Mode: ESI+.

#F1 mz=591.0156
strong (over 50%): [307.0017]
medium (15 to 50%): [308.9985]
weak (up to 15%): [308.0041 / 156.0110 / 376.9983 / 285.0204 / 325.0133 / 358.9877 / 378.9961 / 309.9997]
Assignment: The ion is C20H18Cl2N8NaO4S2+. Class: Benzene and substituted derivatives. Confidence 0.97. It comes off at 174 s.

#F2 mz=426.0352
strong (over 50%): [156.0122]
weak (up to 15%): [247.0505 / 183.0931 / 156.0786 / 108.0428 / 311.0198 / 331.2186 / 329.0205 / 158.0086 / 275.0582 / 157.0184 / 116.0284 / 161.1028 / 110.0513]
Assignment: Peaks explained: 247.0505 C7H11N4O4S+, 156.0122 C6H6NO2S+. C15H16N5O4S3+; most likely C15H15N5O4S3 as [M+H]+. No structure assigned. Class: Benzene and substituted derivatives. Confidence 0.95. It comes off at 223 s.
Chance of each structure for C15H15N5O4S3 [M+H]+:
Cc1nnc(NS(=O)(=O)c2ccc(NS(=O)(=O)c3ccc(N)cc3)cc2)s1 (in silico), p=0.22
not listed, p=0.78

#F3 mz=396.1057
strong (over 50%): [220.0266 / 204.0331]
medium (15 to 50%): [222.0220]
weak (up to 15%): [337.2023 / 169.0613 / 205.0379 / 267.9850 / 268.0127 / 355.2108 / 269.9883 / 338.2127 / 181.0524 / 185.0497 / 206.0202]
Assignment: Unassigned. It comes off at 247 s.

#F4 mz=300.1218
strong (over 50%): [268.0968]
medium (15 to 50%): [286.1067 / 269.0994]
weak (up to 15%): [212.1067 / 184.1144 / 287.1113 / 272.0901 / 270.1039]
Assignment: Fragments: 286.1067 C16H16NO4+, 268.0968 C16H14NO3+, 212.1067 C14H14NO+. C17H18NO4+; most likely C17H17NO4 as [M+H]+. No structure assigned. Class: Coumarins and derivatives. Confidence 0.99. It comes off at 290 s.
Chance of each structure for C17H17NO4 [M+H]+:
COC(=O)c1cc2cc3c4c(c2oc1=O)CCCN4CCC3 (in silico), p=0.20
not listed, p=0.80

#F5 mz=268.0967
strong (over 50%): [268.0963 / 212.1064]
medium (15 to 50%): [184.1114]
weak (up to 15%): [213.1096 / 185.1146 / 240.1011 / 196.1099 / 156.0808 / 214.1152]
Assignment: The ion is C16H14NO3+. Class: Coumarins and derivatives. Confidence 0.99. It comes off at 309 s.

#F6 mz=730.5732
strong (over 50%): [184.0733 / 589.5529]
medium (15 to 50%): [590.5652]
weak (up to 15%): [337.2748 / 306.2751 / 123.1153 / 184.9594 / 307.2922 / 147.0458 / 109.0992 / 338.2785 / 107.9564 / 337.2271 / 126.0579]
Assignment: Fragment formulas: 590.5652 C35H77NO3P+, 337.2748 C21H37O3+, 184.0733 C5H15NO4P+. Precursor ion composition C41H81NO7P+; no structure assigned. It comes off at 348 s.

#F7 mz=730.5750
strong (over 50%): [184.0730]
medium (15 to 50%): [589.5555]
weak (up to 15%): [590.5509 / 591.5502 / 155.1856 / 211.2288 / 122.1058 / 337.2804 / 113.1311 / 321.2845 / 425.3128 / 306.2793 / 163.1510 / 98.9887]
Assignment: The ion is C41H81NO7P+. Confidence 0.99. It comes off at 369 s.

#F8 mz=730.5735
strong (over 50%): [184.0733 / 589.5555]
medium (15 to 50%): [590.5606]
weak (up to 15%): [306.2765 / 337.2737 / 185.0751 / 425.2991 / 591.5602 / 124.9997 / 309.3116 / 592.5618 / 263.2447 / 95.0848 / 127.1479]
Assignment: Main product ions: 589.5555 C39H73O3+, 184.0733 C5H15NO4P+. The ion is C41H81NO7P+. Confidence 0.99. It comes off at 390 s.

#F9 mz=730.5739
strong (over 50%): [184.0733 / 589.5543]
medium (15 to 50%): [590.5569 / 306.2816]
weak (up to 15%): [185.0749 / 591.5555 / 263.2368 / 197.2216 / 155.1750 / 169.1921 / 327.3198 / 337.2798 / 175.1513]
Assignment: Main product ions: 589.5543 C39H73O3+, 184.0733 C5H15NO4P+. The ion is C41H81NO7P+. Confidence 0.99. It comes off at 391 s.

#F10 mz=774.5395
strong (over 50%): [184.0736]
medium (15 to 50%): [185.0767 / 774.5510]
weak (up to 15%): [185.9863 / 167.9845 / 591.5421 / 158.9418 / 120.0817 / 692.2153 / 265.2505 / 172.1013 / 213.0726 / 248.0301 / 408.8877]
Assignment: Assigned ions: 184.0736 C5H15NO4P+, 120.0817 C8H10N+. The ion is best explained as C45H77NO7P+. It comes off at 400 s.

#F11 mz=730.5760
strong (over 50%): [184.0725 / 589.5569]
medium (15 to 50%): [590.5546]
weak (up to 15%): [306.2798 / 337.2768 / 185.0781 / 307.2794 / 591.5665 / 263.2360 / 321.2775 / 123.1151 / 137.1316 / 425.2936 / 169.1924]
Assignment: The ion is C41H81NO7P+. Confidence 0.99. It comes off at 414 s.

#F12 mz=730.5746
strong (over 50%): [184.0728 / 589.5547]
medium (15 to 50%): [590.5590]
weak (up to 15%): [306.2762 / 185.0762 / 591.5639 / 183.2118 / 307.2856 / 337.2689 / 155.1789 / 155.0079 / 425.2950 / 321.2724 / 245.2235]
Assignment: Fragment formulas: 589.5547 C39H73O3+, 184.0728 C5H15NO4P+, 183.2118 C13H27+. The ion is C41H81NO7P+. Confidence 0.99. It comes off at 417 s.

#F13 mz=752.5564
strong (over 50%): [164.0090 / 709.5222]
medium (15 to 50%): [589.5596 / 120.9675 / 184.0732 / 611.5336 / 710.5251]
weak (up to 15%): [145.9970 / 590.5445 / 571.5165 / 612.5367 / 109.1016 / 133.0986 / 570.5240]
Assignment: The ion is C41H80NNaO7P+. Confidence 0.95. It comes off at 440 s.

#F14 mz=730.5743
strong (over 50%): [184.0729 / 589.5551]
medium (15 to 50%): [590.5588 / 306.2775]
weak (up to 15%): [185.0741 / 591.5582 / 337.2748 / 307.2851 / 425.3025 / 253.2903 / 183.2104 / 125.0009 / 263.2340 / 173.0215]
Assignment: Main product ions: 589.5551 C39H73O3+, 337.2748 C21H37O3+, 184.0729 C5H15NO4P+. The ion is C41H81NO7P+. Class: Glycerophospholipids. Confidence 0.99. It comes off at 447 s.

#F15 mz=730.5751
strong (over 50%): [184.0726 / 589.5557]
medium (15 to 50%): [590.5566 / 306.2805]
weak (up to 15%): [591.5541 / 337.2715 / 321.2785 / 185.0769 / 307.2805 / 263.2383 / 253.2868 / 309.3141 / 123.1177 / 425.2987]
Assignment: Main product ions: 589.5557 C39H73O3+, 306.2805 C20H36NO+, 184.0726 C5H15NO4P+. The ion is C41H81NO7P+. Confidence 0.99. It comes off at 448 s.

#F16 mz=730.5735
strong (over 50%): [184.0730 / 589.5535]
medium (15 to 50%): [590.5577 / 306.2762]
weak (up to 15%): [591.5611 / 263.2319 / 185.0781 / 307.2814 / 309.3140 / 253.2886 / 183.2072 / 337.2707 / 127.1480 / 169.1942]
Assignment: Fragments: 589.5535 C39H73O3+, 309.3140 C21H41O+, 184.0730 C5H15NO4P+. The ion is C41H81NO7P+. Class: Glycerophospholipids. Confidence 0.99. It comes off at 450 s.

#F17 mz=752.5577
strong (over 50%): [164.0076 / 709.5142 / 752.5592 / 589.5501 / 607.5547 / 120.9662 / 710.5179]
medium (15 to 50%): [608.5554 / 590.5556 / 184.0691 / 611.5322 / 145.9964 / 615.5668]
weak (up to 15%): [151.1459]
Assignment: Peaks explained: 709.5142 C39H75NaO7P+, 164.0076 C2H8NNaO4P+. The ion is C41H80NNaO7P+. Class: Glycerophospholipids. Confidence 0.95. It comes off at 477 s.

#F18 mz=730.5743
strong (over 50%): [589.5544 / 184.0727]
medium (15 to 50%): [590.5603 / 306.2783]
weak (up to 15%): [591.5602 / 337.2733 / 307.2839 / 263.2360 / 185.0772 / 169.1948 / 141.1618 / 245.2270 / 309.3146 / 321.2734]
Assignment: Assigned ions: 589.5544 C39H73O3+, 337.2733 C21H37O3+, 306.2783 C20H36NO+, 263.2360 C18H31O+, 184.0727 C5H15NO4P+. The ion is C41H81NO7P+. Confidence 0.99. It comes off at 480 s.

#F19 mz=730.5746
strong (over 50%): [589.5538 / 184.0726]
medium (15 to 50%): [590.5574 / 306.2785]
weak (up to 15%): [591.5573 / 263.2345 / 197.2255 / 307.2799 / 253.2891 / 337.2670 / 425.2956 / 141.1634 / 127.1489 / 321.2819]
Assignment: Peaks explained: 589.5538 C39H73O3+, 306.2785 C20H36NO+. The ion is C41H81NO7P+. Confidence 0.99. It comes off at 483 s.

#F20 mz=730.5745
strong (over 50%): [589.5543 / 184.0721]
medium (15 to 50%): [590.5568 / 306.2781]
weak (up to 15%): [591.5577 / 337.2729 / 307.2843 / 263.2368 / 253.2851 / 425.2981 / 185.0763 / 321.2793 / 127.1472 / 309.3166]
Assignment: Fragment formulas: 589.5543 C39H73O3+, 337.2729 C21H37O3+, 306.2781 C20H36NO+, 263.2368 C18H31O+. The ion is C41H81NO7P+. Confidence 0.99. It comes off at 516 s.

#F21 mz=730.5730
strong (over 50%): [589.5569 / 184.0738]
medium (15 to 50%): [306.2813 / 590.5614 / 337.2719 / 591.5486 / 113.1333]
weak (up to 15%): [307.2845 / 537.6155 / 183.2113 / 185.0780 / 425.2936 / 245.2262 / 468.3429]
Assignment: Fragments: 591.5486 C35H76O4P+, 589.5569 C39H73O3+, 306.2813 C20H36NO+, 184.0738 C5H15NO4P+. The ion is C41H81NO7P+. Confidence 0.93. It comes off at 547 s.

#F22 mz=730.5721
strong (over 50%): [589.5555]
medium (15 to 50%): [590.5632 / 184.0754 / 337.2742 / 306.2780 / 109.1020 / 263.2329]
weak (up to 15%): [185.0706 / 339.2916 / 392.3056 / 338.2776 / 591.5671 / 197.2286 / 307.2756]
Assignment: Main product ions: 590.5632 C35H77NO3P+, 589.5555 C39H73O3+, 184.0754 C12H10NO+. The ion is C41H81NO7P+. Confidence 1.00. It comes off at 548 s.

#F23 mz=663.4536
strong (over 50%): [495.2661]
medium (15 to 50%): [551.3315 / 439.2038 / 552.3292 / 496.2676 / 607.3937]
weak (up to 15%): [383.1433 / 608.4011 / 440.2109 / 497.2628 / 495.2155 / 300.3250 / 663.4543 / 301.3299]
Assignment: [M+H]+ of C42H63O4P. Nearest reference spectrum Tris(2,4-di-tert-butylphenyl)phosphate, CC(C)(C)c1ccc(OP(=O)(Oc2ccc(C(C)(C)C)cc2C(C)(C)C)Oc2ccc(C(C)(C)C)cc2C(C)(C)C)c(C(C)(C)C)c1; the fit is partial, so an isomer is as likely. It comes off at 614 s.

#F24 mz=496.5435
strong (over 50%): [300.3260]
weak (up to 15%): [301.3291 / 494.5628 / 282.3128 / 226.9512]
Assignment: The ion is C33H70NO+. Confidence 1.00. It comes off at 685 s.

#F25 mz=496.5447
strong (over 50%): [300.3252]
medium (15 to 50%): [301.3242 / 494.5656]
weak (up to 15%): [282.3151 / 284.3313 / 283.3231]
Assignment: Fragments: 300.3252 C19H42NO+, 282.3151 C19H40N+. The ion is C33H70NO+. Confidence 1.00. It comes off at 686 s.

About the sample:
Acquired on: maXis
This injection: run type: standard; method: C18 reverse phase, ESI positive, maXis Q-TOF
Project: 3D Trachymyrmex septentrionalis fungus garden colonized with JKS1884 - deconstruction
